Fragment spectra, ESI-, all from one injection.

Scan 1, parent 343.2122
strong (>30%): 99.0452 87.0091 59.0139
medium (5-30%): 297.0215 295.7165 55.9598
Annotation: Composition C18H31O6-; not identified further. Estimated probability 1.00. Observed at 857 s. CE 30.
Peak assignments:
- 59.0139: C2H3O2-
- 87.0091: C3H3O3-
- 99.0452: C5H7O2-

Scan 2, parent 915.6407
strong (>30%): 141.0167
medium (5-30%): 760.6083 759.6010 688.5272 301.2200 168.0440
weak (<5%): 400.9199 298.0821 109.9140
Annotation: Not annotated. Observed at 857 s. CE 30.

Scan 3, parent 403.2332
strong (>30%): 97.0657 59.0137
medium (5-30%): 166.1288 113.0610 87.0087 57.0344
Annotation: Composition C20H35O8-; not identified further. Estimated probability 0.98. Observed at 857 s. CE 30.
Peak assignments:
- 57.0344: C3H5O-
- 59.0137: C2H3O2-
- 87.0087: C3H3O3-
- 97.0657: C6H9O-
- 113.0610: C6H9O2-

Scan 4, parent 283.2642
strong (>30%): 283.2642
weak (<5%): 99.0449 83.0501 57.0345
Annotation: Composition C18H35O2-; not identified further. Possibly formed in the source. Estimated probability 0.97. Observed at 857 s. CE 30.
Peak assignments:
- 57.0345: C3H5O-
- 83.0501: C5H7O-
- 99.0449: C5H7O2- (C13H28 lost)
- 283.2642: precursor

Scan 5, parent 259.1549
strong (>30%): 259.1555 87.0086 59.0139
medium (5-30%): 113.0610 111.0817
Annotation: Composition C13H23O5-; not identified further. Estimated probability 0.99. Observed at 858 s. CE 30.
Peak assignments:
- 59.0139: C2H3O2-
- 87.0086: C3H3O3- (C10H20O2 lost)
- 111.0817: C7H11O- (C6H12O4 lost)
- 113.0610: C6H9O2- (C7H14O3 lost)
- 259.1555: precursor

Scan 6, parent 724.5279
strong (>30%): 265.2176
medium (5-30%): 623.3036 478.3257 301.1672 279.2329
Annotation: No confident match or formula. Observed at 858 s. CE 30.

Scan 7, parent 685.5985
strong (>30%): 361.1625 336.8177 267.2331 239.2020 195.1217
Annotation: Unknown. Observed at 858 s. CE 30.

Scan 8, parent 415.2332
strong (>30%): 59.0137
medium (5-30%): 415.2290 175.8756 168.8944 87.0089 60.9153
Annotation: Composition C21H35O8-; not identified further. Estimated probability 0.90. Observed at 858 s. CE 30.
Peak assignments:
- 59.0137: C2H3O2-
- 87.0089: C3H3O3-
- 415.2290: precursor

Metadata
Organism or sample type: Caenorhabditis elegans
MS platform: Thermo Orbitrap ID-X Tribrid
Run details: medium: NGM plates with OP50, 51 mM NaCl; method: negative mode lipidomics, C18; genotype: osm-8(dr170) ptr-23(dr180) double mutant; material: whole worms (day 1 adults); time: day 1 adult; chromatography: Reversed phase; Thermo Accucore Vanquish C18+ UHPLC (100 x 2.1mm, 1.5um)
Dataset: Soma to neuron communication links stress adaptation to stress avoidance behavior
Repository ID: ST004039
